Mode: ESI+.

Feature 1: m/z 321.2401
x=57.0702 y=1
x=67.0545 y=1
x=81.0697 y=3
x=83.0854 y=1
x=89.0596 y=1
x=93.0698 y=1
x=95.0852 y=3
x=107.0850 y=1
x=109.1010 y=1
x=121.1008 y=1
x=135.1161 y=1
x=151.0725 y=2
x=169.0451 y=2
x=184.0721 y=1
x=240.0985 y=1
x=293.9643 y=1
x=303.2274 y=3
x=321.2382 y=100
C18H34NaO3+; most likely C18H34O3 as [M+Na]+. No structure assigned. Elutes at 6.5 min.
Assigned peaks: m/z 321.2382 C18H34NaO3+ (precursor); m/z 151.0725 C7H12NaO2+; m/z 135.1161 C10H15+; m/z 121.1008 C9H13+; m/z 109.1010 C8H13+; m/z 107.0850 C8H11+; m/z 95.0852 C7H11+; m/z 93.0698 C7H9+; m/z 83.0854 C6H11+; m/z 81.0697 C6H9+; m/z 67.0545 C5H7+; m/z 57.0702 C4H9+

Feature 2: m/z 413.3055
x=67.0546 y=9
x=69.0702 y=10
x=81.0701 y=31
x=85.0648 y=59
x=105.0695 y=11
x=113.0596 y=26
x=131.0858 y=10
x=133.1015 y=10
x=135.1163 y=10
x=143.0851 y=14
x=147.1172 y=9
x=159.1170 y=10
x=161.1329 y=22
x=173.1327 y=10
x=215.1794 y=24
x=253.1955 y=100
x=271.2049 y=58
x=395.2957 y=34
Composition C27H41O3+; not identified further. Elutes at 5.5 min.
Assigned peaks: m/z 395.2957 C27H39O2+; m/z 271.2049 C19H27O+; m/z 253.1955 C19H25+; m/z 215.1794 C16H23+; m/z 173.1327 C13H17+; m/z 161.1329 C12H17+; m/z 159.1170 C12H15+; m/z 147.1172 C11H15+; m/z 143.0851 C11H11+; m/z 135.1163 C10H15+; m/z 133.1015 C10H13+; m/z 131.0858 C10H11+; m/z 113.0596 C6H9O2+; m/z 105.0695 C8H9+; m/z 85.0648 C5H9O+; m/z 81.0701 C6H9+; m/z 69.0702 C5H9+; m/z 67.0546 C5H7+

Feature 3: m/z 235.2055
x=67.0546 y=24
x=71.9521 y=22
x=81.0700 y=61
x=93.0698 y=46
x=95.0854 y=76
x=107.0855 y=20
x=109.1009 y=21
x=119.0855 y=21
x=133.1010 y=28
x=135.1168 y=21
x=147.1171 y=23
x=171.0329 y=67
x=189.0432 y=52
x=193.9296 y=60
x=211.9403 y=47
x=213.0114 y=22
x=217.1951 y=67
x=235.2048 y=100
Composition C16H27O+; not identified further. Elutes at 5.7 min.
Assigned peaks: m/z 235.2048 C16H27O+ (precursor); m/z 217.1951 C16H25+; m/z 147.1171 C11H15+; m/z 135.1168 C10H15+; m/z 133.1010 C10H13+; m/z 119.0855 C9H11+; m/z 109.1009 C8H13+; m/z 107.0855 C8H11+; m/z 95.0854 C7H11+; m/z 93.0698 C7H9+; m/z 81.0700 C6H9+; m/z 67.0546 C5H7+

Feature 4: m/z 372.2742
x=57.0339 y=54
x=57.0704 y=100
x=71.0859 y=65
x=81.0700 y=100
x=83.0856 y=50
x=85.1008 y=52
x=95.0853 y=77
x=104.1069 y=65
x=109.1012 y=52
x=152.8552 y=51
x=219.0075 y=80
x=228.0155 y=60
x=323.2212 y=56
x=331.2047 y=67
Composition C20H38NO5+; not identified further. Elutes at 6.9 min.
Assigned peaks: m/z 323.2212 C19H31O4+; m/z 109.1012 C8H13+; m/z 95.0853 C7H11+; m/z 85.1008 C6H13+; m/z 83.0856 C6H11+; m/z 81.0700 C6H9+; m/z 71.0859 C5H11+; m/z 57.0704 C4H9+; m/z 57.0339 C3H5O+

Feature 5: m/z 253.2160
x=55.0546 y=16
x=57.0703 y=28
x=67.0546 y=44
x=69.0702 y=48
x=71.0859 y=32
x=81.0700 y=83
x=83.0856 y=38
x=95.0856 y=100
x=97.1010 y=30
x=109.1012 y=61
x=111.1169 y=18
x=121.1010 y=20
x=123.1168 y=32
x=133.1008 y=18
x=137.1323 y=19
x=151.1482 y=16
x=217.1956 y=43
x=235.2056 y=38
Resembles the [M+H-H2O]+ spectrum of FA 18:2;O (m/z 279.2319); the precursor differs by -C2H2. (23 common, 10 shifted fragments) Ion formula C16H29O2+. The link is tentative. Elutes at 6.8 min.
Assigned peaks: m/z 235.2056 C16H27O+; m/z 217.1956 C16H25+; m/z 137.1323 C10H17+; m/z 133.1008 C10H13+; m/z 123.1168 C9H15+; m/z 121.1010 C9H13+; m/z 111.1169 C8H15+; m/z 109.1012 C8H13+; m/z 97.1010 C7H13+; m/z 95.0856 C7H11+; m/z 83.0856 C6H11+; m/z 81.0700 C6H9+; m/z 71.0859 C5H11+; m/z 69.0702 C5H9+; m/z 67.0546 C5H7+; m/z 57.0703 C4H9+; m/z 55.0546 C4H7+

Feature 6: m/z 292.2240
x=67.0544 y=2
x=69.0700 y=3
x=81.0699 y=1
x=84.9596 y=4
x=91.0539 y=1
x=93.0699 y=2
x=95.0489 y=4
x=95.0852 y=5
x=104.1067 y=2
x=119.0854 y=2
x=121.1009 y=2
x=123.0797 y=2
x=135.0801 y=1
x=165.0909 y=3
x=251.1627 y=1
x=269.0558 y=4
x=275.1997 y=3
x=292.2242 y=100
Composition C16H31NNaO2+; not identified further. Another ion of the same compound would help confirm this. Elutes at 5.8 min.
Assigned peaks: m/z 292.2242 C16H31NNaO2+ (precursor); m/z 135.0801 C9H11O+; m/z 123.0797 C8H11O+; m/z 121.1009 C9H13+; m/z 119.0854 C9H11+; m/z 104.1067 C5H14NO+; m/z 95.0852 C7H11+; m/z 95.0489 C6H7O+; m/z 93.0699 C7H9+; m/z 91.0539 C7H7+; m/z 81.0699 C6H9+; m/z 69.0700 C5H9+; m/z 67.0544 C5H7+

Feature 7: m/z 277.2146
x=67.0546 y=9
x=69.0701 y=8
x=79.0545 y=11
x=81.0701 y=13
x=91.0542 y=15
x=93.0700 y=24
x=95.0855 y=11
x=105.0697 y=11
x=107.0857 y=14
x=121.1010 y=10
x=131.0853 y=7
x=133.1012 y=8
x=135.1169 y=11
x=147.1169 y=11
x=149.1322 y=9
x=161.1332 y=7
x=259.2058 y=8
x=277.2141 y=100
C18H28O2, seen as [M+H]+: FA 18:4. Belongs to fatty acid. Elutes at 6.7 min.
Assigned peaks: m/z 277.2141 C18H29O2+ (precursor); m/z 259.2058 C18H27O+; m/z 161.1332 C12H17+; m/z 149.1322 C11H17+; m/z 147.1169 C11H15+; m/z 135.1169 C10H15+; m/z 133.1012 C10H13+; m/z 131.0853 C10H11+; m/z 121.1010 C9H13+; m/z 107.0857 C8H11+; m/z 105.0697 C8H9+; m/z 95.0855 C7H11+; m/z 93.0700 C7H9+; m/z 91.0542 C7H7+; m/z 81.0701 C6H9+; m/z 79.0545 C6H7+; m/z 69.0701 C5H9+; m/z 67.0546 C5H7+

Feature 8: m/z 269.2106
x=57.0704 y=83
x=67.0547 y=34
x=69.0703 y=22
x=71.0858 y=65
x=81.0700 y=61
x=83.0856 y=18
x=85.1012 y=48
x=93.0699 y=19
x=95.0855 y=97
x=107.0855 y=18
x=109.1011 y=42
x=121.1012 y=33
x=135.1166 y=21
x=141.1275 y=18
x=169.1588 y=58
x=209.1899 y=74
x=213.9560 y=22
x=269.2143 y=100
Level 3: related to the [M+H-H2O]+ ion of 8-hydroxy-8-(3-octyloxiran-2-yl)octanoic acid, CCCCCCCCC1OC1C(O)CCCCCCC(=O)O, with -C2H4 (-28.0313 Da). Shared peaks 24, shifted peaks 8. Ion formula C16H29O3+. The formula is firmer than the structure. Elutes at 6.0 min.
Assigned peaks: m/z 141.1275 C9H17O+; m/z 135.1166 C10H15+; m/z 121.1012 C9H13+; m/z 109.1011 C8H13+; m/z 107.0855 C8H11+; m/z 95.0855 C7H11+; m/z 93.0699 C7H9+; m/z 85.1012 C6H13+; m/z 83.0856 C6H11+; m/z 81.0700 C6H9+; m/z 71.0858 C5H11+; m/z 69.0703 C5H9+; m/z 67.0547 C5H7+; m/z 57.0704 C4H9+

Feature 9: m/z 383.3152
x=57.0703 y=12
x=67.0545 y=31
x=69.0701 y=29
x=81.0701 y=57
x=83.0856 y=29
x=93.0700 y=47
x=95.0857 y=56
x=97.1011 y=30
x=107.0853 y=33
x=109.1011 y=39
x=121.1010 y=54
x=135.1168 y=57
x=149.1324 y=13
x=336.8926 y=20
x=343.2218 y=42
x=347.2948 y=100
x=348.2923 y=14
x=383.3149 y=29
Composition C23H43O4+; not identified further. Elutes at 7.0 min.
Chance of each structure for C23H44O5 [M+H-H2O]+: 12-hydroxytricosanedioic acid, O=C(O)CCCCCCCCCCC(O)CCCCCCCCCCC(=O)O, p=0.04; not listed, p=0.96
Assigned peaks: m/z 383.3149 C23H43O4+ (precursor); m/z 347.2948 C23H39O2+; m/z 149.1324 C11H17+; m/z 135.1168 C10H15+; m/z 121.1010 C9H13+; m/z 109.1011 C8H13+; m/z 107.0853 C8H11+; m/z 97.1011 C7H13+; m/z 95.0857 C7H11+; m/z 93.0700 C7H9+; m/z 83.0856 C6H11+; m/z 81.0701 C6H9+; m/z 69.0701 C5H9+; m/z 67.0545 C5H7+; m/z 57.0703 C4H9+

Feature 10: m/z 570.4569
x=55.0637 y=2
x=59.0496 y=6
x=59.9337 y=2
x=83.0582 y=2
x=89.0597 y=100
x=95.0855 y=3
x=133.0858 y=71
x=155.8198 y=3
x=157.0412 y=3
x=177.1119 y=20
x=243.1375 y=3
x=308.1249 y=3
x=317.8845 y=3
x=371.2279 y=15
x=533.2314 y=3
C29H64NO9+; most likely C29H60O9 as [M+NH4]+. No structure assigned. Likely class: Organooxygen compounds. Elutes at 7.4 min.
Chance of each structure for C29H60O9 [M+NH4]+: CCCCCCCCCCCC(C)OCCOCCOCCOCCOCCOCCOCCOCCO, p=0.26; CCCCCCCCCCCCCOCCOCCOCCOCCOCCOCCOCCOCCO, p=0.14; CCCCCCCCCCC(CC)OCCOCCOCCOCCOCCOCCOCCOCCO (in silico), p=0.04; CCCCCCC(CCCCCC)OCCOCCOCCOCCOCCOCCOCCOCCO (in silico), p=0.03; not listed, p=0.53
Assigned peaks: m/z 371.2279 C16H35O9+; m/z 177.1119 C8H17O4+; m/z 133.0858 C6H13O3+; m/z 89.0597 C4H9O2+; m/z 59.0496 C3H7O+

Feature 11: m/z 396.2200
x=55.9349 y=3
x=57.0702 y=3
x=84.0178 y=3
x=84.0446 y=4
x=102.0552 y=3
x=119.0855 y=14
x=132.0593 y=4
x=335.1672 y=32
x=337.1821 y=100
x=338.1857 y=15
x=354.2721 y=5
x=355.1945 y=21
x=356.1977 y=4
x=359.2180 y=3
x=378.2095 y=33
Formula only (level 4): C21H33NO4S, [M+H]+. Elutes at 6.9 min.
Assigned peaks: m/z 378.2095 C21H32NO3S+; m/z 355.1945 C19H31O4S+; m/z 337.1821 C19H29O3S+; m/z 335.1672 C19H27O3S+; m/z 119.0855 C9H11+; m/z 84.0446 C4H6NO+

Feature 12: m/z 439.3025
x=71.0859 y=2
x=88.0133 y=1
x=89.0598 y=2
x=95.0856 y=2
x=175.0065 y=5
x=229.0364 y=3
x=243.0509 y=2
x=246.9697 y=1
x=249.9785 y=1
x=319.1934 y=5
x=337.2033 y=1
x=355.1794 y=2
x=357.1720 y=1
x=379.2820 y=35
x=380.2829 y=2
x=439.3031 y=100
C23H44NaO6+; most likely C23H44O6 as [M+Na]+. No structure assigned. Elutes at 7.4 min.
Chance of each structure for C23H44O6 [M+Na]+: 2-O-[(3r)-3-(acetyloxy)octadecanoyl]-glycerol, CCCCCCCCCCCCCCCC(CC(=O)OC(CO)CO)OC(C)=O, p=0.09; CC(=O)OC(CCCCCCCCCCCCC(C)C)CC(=O)OC(CO)CO, p=0.07; 2,3-dihydroxypropyl 12-acetyloxyoctadecanoate, CCCCCCC(CCCCCCCCCCC(=O)OCC(O)CO)OC(C)=O, p=0.04; not listed, p=0.80
Assigned peaks: m/z 439.3031 C23H44NaO6+ (precursor); m/z 379.2820 C21H40NaO4+; m/z 95.0856 C7H11+; m/z 71.0859 C5H11+

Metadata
Sample origin: Mus musculus
Acquired on: Q Exactive
This injection: treatment: control (no sleep deprivation); material: serum; method: C18 reverse phase, positive mode, Q Exactive; health: healthy; strain: C57BL/6N; extract: methanol-water (4:1)
Study: ONR Primary - plasma
